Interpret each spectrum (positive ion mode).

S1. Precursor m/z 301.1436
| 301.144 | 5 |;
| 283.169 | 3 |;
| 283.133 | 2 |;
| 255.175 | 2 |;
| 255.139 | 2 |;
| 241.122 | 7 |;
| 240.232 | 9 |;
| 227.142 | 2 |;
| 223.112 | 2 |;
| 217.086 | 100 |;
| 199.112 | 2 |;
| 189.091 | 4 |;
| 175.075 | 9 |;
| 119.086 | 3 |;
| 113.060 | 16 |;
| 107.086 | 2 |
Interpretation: Composition C18H21O4+; not identified further. Retention time: 9.2 min.
Assigned peaks: 301.144 C18H21O4+ (precursor); 241.122 C16H17O2+ (loss of C2H4O2); 217.086 C13H13O3+ (loss of C5H8O); 189.091 C12H13O2+; 175.075 C11H11O2+; 113.060 C6H9O2+

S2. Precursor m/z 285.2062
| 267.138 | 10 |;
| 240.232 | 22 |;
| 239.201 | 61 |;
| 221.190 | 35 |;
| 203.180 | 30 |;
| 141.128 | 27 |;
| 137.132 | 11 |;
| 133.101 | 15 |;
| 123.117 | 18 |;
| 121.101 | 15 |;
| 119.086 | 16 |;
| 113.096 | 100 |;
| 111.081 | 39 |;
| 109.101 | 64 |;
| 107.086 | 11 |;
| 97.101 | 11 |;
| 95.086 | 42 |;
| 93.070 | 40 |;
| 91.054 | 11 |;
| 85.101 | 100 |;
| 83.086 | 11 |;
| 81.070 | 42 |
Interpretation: Composition C16H29O4+; not identified further. Retention time: 9.4 min.
Assigned peaks: 239.201 C15H27O2+ (loss of CH2O2); 221.190 C15H25O+ (loss of CH2O2 + H2O); 203.180 C15H23+ (loss of CH6O4); 141.128 C9H17O+; 137.132 C10H17+; 133.101 C10H13+; 123.117 C9H15+; 121.101 C9H13+; 119.086 C9H11+; 113.096 C7H13O+; 111.081 C7H11O+; 109.101 C8H13+; 107.086 C8H11+; 97.101 C7H13+; 95.086 C7H11+; 93.070 C7H9+; 91.054 C7H7+; 85.101 C6H13+; 83.086 C6H11+; 81.070 C6H9+

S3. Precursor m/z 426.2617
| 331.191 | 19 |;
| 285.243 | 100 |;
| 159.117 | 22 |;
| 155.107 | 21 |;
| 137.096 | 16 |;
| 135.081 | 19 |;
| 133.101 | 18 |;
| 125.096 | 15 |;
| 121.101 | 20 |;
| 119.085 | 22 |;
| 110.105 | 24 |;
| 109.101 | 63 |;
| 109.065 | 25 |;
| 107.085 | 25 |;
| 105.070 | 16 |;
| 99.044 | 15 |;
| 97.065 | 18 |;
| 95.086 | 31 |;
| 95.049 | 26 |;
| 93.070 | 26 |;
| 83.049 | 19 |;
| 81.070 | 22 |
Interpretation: Lipid: LPE 14:0 (C19H40NO7P, [M+H]+). Retention time: 9.5 min.
Assigned peaks: 285.243 C17H33O3+; 159.117 C12H15+; 155.107 C9H15O2+; 137.096 C9H13O+; 135.081 C9H11O+; 133.101 C10H13+; 125.096 C8H13O+; 121.101 C9H13+; 119.085 C9H11+; 109.101 C8H13+; 109.065 C7H9O+; 107.085 C8H11+; 105.070 C8H9+; 99.044 C5H7O2+; 97.065 C6H9O+; 95.086 C7H11+; 95.049 C6H7O+; 93.070 C7H9+; 83.049 C5H7O+; 81.070 C6H9+

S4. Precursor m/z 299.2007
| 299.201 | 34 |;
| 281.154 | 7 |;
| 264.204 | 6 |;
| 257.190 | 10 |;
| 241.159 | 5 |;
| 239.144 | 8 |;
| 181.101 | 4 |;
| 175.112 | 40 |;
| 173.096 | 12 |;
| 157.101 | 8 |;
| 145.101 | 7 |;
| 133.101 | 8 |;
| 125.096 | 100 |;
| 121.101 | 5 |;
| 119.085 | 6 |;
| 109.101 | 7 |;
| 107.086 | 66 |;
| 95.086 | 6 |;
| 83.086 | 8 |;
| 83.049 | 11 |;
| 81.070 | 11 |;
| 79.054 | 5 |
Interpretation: Composition C20H27O2+; not identified further. Retention time: 9.6 min.
Assigned peaks: 299.201 C20H27O2+ (precursor); 257.190 C18H25O+ (loss of C2H2O); 241.159 C17H21O+ (loss of C3H6O); 239.144 C17H19O+ (loss of C3H8O); 181.101 C14H13+; 175.112 C12H15O+; 173.096 C12H13O+; 157.101 C12H13+; 145.101 C11H13+; 133.101 C10H13+; 125.096 C8H13O+; 121.101 C9H13+; 119.085 C9H11+; 109.101 C8H13+; 107.086 C8H11+; 95.086 C7H11+; 83.086 C6H11+; 83.049 C5H7O+; 81.070 C6H9+; 79.054 C6H7+

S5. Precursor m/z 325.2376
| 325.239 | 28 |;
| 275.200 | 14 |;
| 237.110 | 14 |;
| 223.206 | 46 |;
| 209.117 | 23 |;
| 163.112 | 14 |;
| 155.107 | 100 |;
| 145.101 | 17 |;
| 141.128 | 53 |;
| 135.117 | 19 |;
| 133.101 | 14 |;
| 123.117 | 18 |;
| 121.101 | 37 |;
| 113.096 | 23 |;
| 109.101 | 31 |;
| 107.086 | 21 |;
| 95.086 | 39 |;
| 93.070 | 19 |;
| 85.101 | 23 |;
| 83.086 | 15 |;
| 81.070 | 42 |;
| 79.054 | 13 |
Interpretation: Best ion formula, uncertain: C19H33O4+. Retention time: 9.6 min.
Assigned peaks: 325.239 C19H33O4+ (precursor); 275.200 C18H27O2+ (loss of CH6O2); 223.206 C15H27O+; 209.117 C12H17O3+; 163.112 C11H15O+; 155.107 C9H15O2+; 145.101 C11H13+; 141.128 C9H17O+; 135.117 C10H15+; 133.101 C10H13+; 123.117 C9H15+; 121.101 C9H13+; 113.096 C7H13O+; 109.101 C8H13+; 107.086 C8H11+; 95.086 C7H11+; 93.070 C7H9+; 85.101 C6H13+; 83.086 C6H11+; 81.070 C6H9+; 79.054 C6H7+

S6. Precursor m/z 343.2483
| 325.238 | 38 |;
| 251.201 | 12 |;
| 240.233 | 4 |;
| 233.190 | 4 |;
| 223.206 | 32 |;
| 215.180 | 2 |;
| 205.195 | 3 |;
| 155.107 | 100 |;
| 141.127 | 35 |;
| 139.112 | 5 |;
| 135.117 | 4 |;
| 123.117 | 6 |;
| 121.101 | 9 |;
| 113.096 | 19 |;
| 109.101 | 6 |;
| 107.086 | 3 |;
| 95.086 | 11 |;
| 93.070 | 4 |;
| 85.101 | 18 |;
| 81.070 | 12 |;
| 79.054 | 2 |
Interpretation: Composition C19H35O5+; not identified further. Retention time: 9.7 min.
Assigned peaks: 325.238 C19H33O4+ (loss of H2O); 251.201 C16H27O2+ (loss of C3H8O3); 233.190 C16H25O+; 223.206 C15H27O+; 155.107 C9H15O2+; 141.127 C9H17O+; 139.112 C9H15O+; 135.117 C10H15+; 123.117 C9H15+; 121.101 C9H13+; 113.096 C7H13O+; 109.101 C8H13+; 95.086 C7H11+; 85.101 C6H13+; 81.070 C6H9+

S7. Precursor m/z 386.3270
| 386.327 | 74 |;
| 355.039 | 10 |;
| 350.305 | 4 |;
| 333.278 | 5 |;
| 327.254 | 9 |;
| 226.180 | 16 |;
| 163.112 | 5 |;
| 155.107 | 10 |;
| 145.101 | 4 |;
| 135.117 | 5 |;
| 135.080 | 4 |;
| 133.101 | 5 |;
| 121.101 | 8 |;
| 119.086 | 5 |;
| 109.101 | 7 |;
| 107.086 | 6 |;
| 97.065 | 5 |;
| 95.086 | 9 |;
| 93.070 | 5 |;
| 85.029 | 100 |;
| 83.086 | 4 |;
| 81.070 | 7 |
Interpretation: Lipid: CAR 15:0 (C22H43NO4, [M+H]+). Retention time: 9.8 min.
Assigned peaks: 386.327 C22H44NO4+ (precursor); 350.305 C22H40NO2+ (loss of 2 H2O); 327.254 C19H35O4+ (loss of C3H9N); 226.180 C13H24NO2+; 163.112 C11H15O+; 155.107 C9H15O2+; 145.101 C11H13+; 135.117 C10H15+; 135.080 C9H11O+; 133.101 C10H13+; 121.101 C9H13+; 119.086 C9H11+; 109.101 C8H13+; 107.086 C8H11+; 97.065 C6H9O+; 95.086 C7H11+; 93.070 C7H9+; 85.029 C4H5O2+; 83.086 C6H11+; 81.070 C6H9+

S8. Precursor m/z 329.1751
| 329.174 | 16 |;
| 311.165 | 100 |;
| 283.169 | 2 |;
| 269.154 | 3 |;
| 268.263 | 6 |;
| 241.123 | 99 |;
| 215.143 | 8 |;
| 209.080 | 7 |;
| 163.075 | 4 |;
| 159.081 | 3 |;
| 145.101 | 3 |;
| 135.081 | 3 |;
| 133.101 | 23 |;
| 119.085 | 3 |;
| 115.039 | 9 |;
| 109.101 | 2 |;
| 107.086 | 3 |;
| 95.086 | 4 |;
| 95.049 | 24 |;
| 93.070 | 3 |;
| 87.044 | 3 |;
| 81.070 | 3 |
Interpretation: Composition C20H25O4+; not identified further. Retention time: 9.9 min.
Assigned peaks: 329.174 C20H25O4+ (precursor); 311.165 C20H23O3+ (loss of H2O); 241.123 C16H17O2+ (loss of C4H8O2); 215.143 C15H19O+; 209.080 C11H13O4+; 163.075 C10H11O2+; 133.101 C10H13+; 115.039 C5H7O3+; 95.086 C7H11+; 95.049 C6H7O+

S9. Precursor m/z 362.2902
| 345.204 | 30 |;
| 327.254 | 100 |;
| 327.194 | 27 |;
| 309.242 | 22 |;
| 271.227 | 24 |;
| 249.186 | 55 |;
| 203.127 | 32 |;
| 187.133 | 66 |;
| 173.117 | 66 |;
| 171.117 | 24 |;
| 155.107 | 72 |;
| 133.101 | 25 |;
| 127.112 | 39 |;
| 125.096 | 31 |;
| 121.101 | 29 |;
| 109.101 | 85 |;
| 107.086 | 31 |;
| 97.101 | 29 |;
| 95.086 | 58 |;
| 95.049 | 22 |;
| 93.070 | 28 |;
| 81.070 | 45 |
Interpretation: Ion C19H40NO5+, likely [M+NH4]+ of C19H36O5; structure open. Retention time: 10.0 min.
Assigned peaks: 327.254 C19H35O4+ (loss of H2O + NH3); 309.242 C19H33O3+ (loss of 2 H2O + NH3); 271.227 C16H31O3+ (loss of C3H9NO2); 249.186 C16H25O2+; 187.133 C10H19O3+; 173.117 C9H17O3+; 171.117 C13H15+; 155.107 C9H15O2+; 133.101 C10H13+; 127.112 C8H15O+; 125.096 C8H13O+; 121.101 C9H13+; 109.101 C8H13+; 107.086 C8H11+; 97.101 C7H13+; 95.086 C7H11+; 95.049 C6H7O+; 93.070 C7H9+; 81.070 C6H9+

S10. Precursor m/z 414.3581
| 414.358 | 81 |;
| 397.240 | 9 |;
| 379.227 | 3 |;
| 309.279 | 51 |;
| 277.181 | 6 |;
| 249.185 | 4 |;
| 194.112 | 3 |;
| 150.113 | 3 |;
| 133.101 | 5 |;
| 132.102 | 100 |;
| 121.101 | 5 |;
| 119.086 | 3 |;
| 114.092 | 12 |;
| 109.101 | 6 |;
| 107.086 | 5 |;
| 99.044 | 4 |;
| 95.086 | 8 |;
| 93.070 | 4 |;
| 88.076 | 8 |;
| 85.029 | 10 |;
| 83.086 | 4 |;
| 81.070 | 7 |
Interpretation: Composition C24H48NO4+; not identified further. Class: Fatty Acyls. Retention time: 10.1 min.
Assigned peaks: 414.358 C24H48NO4+ (precursor); 309.279 C20H37O2+; 133.101 C10H13+; 132.102 C6H14NO2+; 121.101 C9H13+; 114.092 C6H12NO+; 109.101 C8H13+; 107.086 C8H11+; 95.086 C7H11+; 93.070 C7H9+; 88.076 C4H10NO+; 85.029 C4H5O2+; 81.070 C6H9+

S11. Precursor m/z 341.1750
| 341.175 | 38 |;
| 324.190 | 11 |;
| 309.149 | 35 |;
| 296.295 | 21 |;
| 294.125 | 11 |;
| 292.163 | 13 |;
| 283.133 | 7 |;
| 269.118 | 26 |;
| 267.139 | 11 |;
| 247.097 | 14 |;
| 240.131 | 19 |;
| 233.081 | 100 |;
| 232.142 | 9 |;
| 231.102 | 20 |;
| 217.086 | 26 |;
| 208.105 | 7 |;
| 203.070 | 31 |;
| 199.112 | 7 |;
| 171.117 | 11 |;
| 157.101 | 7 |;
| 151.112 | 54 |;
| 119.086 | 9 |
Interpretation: Composition C21H25O4+; not identified further. Retention time: 10.1 min.
Assigned peaks: 341.175 C21H25O4+ (precursor); 309.149 C20H21O3+ (loss of CH4O); 294.125 C19H18O3+•; 283.133 C18H19O3+ (loss of C3H6O); 269.118 C17H17O3+ (loss of C4H8O); 267.139 C18H19O2+ (loss of C3H6O2); 247.097 C14H15O4+ (loss of C7H10); 233.081 C13H13O4+; 231.102 C14H15O3+; 217.086 C13H13O3+; 203.070 C12H11O3+; 199.112 C14H15O+; 171.117 C13H15+; 157.101 C12H13+; 151.112 C10H15O+; 119.086 C9H11+

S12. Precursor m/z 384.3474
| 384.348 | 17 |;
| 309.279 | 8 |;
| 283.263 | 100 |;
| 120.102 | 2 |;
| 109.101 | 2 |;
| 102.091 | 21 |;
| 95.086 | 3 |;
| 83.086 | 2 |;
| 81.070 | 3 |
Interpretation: Best ion formula, uncertain: C23H46NO3+. Retention time: 10.2 min.
Assigned peaks: 384.348 C23H46NO3+ (precursor); 309.279 C20H37O2+ (loss of C3H9NO); 283.263 C18H35O2+; 102.091 C5H12NO+
Candidates for C23H45NO3 [M+H]+, with the chance of each: 2-[2-hydroxyethyl(methyl)amino]ethyl (Z)-octadec-9-enoate, CCCCCCCCC=CCCCCCCCC(=O)OCCN(C)CCO (10%); Serinolamide A, CCCCCCCCCCCCCC=CCCC(=O)N(C)C(CO)COC (3%); none of these (87%)

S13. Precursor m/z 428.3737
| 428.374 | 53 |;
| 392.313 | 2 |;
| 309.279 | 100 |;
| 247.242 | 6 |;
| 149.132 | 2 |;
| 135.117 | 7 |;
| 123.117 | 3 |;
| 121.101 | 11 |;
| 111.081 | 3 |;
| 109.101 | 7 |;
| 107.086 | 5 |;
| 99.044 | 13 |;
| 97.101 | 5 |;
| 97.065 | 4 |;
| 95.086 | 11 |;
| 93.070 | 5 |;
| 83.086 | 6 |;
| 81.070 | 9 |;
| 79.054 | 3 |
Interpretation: Composition C25H50NO4+; not identified further. Retention time: 10.2 min.
Assigned peaks: 428.374 C25H50NO4+ (precursor); 309.279 C20H37O2+; 135.117 C10H15+; 121.101 C9H13+; 109.101 C8H13+; 107.086 C8H11+; 99.044 C5H7O2+; 97.101 C7H13+; 97.065 C6H9O+; 95.086 C7H11+; 93.070 C7H9+; 83.086 C6H11+; 81.070 C6H9+

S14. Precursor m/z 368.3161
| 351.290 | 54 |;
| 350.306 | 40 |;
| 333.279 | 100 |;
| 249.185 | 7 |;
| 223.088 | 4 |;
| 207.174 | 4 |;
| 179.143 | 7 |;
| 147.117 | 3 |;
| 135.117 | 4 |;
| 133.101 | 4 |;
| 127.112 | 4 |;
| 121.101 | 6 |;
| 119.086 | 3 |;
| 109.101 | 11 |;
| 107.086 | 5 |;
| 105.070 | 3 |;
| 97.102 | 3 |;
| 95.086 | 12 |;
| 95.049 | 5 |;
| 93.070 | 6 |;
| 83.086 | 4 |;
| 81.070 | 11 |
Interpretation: Composition C22H42NO3+; not identified further. Retention time: 10.4 min.
Assigned peaks: 351.290 C22H39O3+ (loss of NH3); 350.306 C22H40NO2+ (loss of H2O); 333.279 C22H37O2+ (loss of H2O + NH3); 207.174 C14H23O+; 179.143 C12H19O+; 135.117 C10H15+; 133.101 C10H13+; 127.112 C8H15O+; 121.101 C9H13+; 109.101 C8H13+; 107.086 C8H11+; 95.086 C7H11+; 95.049 C6H7O+; 93.070 C7H9+; 81.070 C6H9+

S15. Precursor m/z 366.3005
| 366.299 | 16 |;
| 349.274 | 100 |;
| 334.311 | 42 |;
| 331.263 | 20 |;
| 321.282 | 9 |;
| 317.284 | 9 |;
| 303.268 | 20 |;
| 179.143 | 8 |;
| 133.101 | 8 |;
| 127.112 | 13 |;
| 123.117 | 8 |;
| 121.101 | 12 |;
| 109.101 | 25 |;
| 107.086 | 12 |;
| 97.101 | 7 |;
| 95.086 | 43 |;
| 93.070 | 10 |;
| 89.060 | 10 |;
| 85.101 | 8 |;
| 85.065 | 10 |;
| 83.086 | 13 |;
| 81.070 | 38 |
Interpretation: Composition C22H40NO3+; not identified further. Retention time: 10.4 min.
Assigned peaks: 366.299 C22H40NO3+ (precursor); 349.274 C22H37O3+ (loss of NH3); 331.263 C22H35O2+ (loss of H2O + NH3); 303.268 C21H35O+ (loss of CH5NO2); 179.143 C12H19O+; 133.101 C10H13+; 127.112 C8H15O+; 123.117 C9H15+; 121.101 C9H13+; 109.101 C8H13+; 107.086 C8H11+; 97.101 C7H13+; 95.086 C7H11+; 93.070 C7H9+; 85.101 C6H13+; 85.065 C5H9O+; 83.086 C6H11+; 81.070 C6H9+

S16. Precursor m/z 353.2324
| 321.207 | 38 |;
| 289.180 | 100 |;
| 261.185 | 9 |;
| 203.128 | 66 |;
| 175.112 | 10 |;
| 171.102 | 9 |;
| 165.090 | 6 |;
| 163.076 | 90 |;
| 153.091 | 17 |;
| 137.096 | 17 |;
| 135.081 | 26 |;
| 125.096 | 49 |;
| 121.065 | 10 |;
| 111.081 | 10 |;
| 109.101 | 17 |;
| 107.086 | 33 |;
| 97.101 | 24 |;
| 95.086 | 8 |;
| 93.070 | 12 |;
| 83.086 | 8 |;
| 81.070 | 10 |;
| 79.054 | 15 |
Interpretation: Composition C20H33O5+; not identified further. Retention time: 10.6 min.
Assigned peaks: 321.207 C19H29O4+ (loss of CH4O); 289.180 C18H25O3+ (loss of C2H8O2); 261.185 C17H25O2+ (loss of C3H8O3); 203.128 C10H19O4+; 175.112 C12H15O+; 171.102 C9H15O3+; 165.090 C10H13O2+; 163.076 C10H11O2+; 153.091 C9H13O2+; 137.096 C9H13O+; 135.081 C9H11O+; 125.096 C8H13O+; 121.065 C8H9O+; 111.081 C7H11O+; 109.101 C8H13+; 107.086 C8H11+; 97.101 C7H13+; 95.086 C7H11+; 93.070 C7H9+; 83.086 C6H11+; 81.070 C6H9+; 79.054 C6H7+

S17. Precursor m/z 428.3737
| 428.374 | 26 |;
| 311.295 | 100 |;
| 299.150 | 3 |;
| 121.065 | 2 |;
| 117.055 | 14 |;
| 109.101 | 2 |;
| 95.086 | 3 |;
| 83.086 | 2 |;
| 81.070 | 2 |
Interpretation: Best ion formula, uncertain: C25H50NO4+. Retention time: 10.7 min.
Assigned peaks: 428.374 C25H50NO4+ (precursor); 311.295 C20H39O2+; 117.055 C5H9O3+

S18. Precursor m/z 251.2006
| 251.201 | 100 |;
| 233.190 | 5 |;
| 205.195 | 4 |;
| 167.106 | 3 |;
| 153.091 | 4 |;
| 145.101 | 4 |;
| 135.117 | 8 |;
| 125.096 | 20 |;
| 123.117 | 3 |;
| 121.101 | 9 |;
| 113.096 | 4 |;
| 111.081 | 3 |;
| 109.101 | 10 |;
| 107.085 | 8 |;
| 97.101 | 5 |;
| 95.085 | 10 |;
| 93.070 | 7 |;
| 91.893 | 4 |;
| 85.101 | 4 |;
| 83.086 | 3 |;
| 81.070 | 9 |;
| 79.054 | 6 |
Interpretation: Composition C16H27O2+; not identified further. Retention time: 10.7 min.
Assigned peaks: 251.201 C16H27O2+ (precursor); 233.190 C16H25O+ (loss of H2O); 205.195 C15H25+ (loss of CH2O2); 167.106 C10H15O2+ (loss of C6H12); 153.091 C9H13O2+ (loss of C7H14); 135.117 C10H15+; 125.096 C8H13O+; 123.117 C9H15+; 121.101 C9H13+; 113.096 C7H13O+; 111.081 C7H11O+; 109.101 C8H13+; 107.085 C8H11+; 97.101 C7H13+; 95.085 C7H11+; 93.070 C7H9+; 85.101 C6H13+; 83.086 C6H11+; 81.070 C6H9+; 79.054 C6H7+

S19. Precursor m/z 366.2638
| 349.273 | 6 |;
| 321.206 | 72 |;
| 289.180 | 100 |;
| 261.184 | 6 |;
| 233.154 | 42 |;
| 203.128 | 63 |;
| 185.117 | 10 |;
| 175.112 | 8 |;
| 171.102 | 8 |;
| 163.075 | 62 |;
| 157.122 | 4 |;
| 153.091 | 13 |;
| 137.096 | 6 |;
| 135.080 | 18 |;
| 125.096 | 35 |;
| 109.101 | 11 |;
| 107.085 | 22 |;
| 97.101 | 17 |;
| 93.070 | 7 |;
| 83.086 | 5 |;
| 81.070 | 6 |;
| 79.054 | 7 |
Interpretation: Composition C21H36NO4+; not identified further. Retention time: 10.8 min.
Assigned peaks: 321.206 C19H29O4+ (loss of C2H7N); 289.180 C18H25O3+ (loss of C3H11NO); 233.154 C15H21O2+; 203.128 C10H19O4+; 185.117 C10H17O3+; 175.112 C12H15O+; 171.102 C9H15O3+; 163.075 C10H11O2+; 153.091 C9H13O2+; 137.096 C9H13O+; 135.080 C9H11O+; 125.096 C8H13O+; 109.101 C8H13+; 107.085 C8H11+; 97.101 C7H13+; 93.070 C7H9+; 83.086 C6H11+; 81.070 C6H9+; 79.054 C6H7+

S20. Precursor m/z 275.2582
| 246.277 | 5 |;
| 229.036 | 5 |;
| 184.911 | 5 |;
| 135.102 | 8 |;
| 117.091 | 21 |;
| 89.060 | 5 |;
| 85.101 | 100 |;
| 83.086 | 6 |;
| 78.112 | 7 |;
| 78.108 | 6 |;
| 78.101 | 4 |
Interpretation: Ion C16H35O3+, likely [M+H]+ of C16H34O3; structure open. Retention time: 10.8 min.
Assigned peaks: 135.102 C6H15O3+; 117.091 C6H13O2+; 85.101 C6H13+; 83.086 C6H11+

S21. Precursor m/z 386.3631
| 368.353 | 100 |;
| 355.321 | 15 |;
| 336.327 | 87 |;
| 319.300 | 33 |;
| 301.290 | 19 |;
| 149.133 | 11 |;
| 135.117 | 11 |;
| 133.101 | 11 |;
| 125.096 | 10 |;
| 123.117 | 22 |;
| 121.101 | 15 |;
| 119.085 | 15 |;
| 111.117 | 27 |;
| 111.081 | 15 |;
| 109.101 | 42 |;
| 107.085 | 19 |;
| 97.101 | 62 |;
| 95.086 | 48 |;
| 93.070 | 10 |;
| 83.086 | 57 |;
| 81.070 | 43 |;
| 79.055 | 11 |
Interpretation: Ion C23H48NO3+, likely [M+H]+ of C23H47NO3; structure open. Class: Fatty Acyls. Retention time: 10.8 min.
Assigned peaks: 368.353 C23H46NO2+ (loss of H2O); 355.321 C22H43O3+ (loss of CH5N); 336.327 C22H42NO+ (loss of CH6O2); 319.300 C22H39O+ (loss of CH9NO2); 301.290 C22H37+ (loss of CH11NO3); 149.133 C11H17+; 135.117 C10H15+; 133.101 C10H13+; 125.096 C8H13O+; 123.117 C9H15+; 121.101 C9H13+; 119.085 C9H11+; 111.117 C8H15+; 111.081 C7H11O+; 109.101 C8H13+; 107.085 C8H11+; 97.101 C7H13+; 95.086 C7H11+; 93.070 C7H9+; 83.086 C6H11+; 81.070 C6H9+; 79.055 C6H7+

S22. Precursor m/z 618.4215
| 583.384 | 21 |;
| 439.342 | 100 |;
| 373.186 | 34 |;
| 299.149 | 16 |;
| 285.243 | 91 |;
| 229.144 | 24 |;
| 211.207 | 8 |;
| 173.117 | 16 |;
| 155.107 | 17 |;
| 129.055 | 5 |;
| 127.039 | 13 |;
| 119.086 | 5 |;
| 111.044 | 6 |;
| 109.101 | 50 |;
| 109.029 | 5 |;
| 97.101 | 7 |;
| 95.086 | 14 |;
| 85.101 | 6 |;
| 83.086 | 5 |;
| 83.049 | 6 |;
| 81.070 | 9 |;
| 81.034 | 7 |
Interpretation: Ion C32H60NO10+, likely [M+NH4]+ of C32H56O10; structure open. Retention time: 11.3 min.
Assigned peaks: 583.384 C32H55O9+ (loss of H2O + NH3); 439.342 C26H47O5+; 373.186 C18H29O8+; 299.149 C15H23O6+; 285.243 C17H33O3+; 229.144 C12H21O4+; 211.207 C14H27O+; 173.117 C9H17O3+; 155.107 C9H15O2+; 129.055 C6H9O3+; 127.039 C6H7O3+; 119.086 C9H11+; 111.044 C6H7O2+; 109.101 C8H13+; 109.029 C6H5O2+; 97.101 C7H13+; 95.086 C7H11+; 85.101 C6H13+; 83.086 C6H11+; 83.049 C5H7O+; 81.070 C6H9+; 81.034 C5H5O+

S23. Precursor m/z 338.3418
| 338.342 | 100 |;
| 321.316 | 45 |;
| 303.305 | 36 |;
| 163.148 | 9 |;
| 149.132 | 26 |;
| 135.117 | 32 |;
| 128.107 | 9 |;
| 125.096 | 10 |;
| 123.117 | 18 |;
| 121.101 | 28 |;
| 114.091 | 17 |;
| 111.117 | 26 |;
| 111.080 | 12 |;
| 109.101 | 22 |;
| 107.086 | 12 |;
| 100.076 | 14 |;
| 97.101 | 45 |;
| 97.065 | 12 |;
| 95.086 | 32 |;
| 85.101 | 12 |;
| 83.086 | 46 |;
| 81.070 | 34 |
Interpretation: Ion C22H44NO+, likely [M+H]+ of C22H43NO; structure open. Retention time: 12.3 min.
Assigned peaks: 338.342 C22H44NO+ (precursor); 321.316 C22H41O+ (loss of NH3); 303.305 C22H39+ (loss of H2O + NH3); 163.148 C12H19+; 149.132 C11H17+; 135.117 C10H15+; 128.107 C7H14NO+; 125.096 C8H13O+; 123.117 C9H15+; 121.101 C9H13+; 114.091 C6H12NO+; 111.117 C8H15+; 111.080 C7H11O+; 109.101 C8H13+; 107.086 C8H11+; 100.076 C5H10NO+; 97.101 C7H13+; 97.065 C6H9O+; 95.086 C7H11+; 85.101 C6H13+; 83.086 C6H11+; 81.070 C6H9+

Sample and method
Source given for the study: Ocean Environmental Samples
Acquired on: Q Exactive
Method: Q Exactive LC-MS
Title: 220420 PlumesBlooms EnvMetabOrbi
Accession: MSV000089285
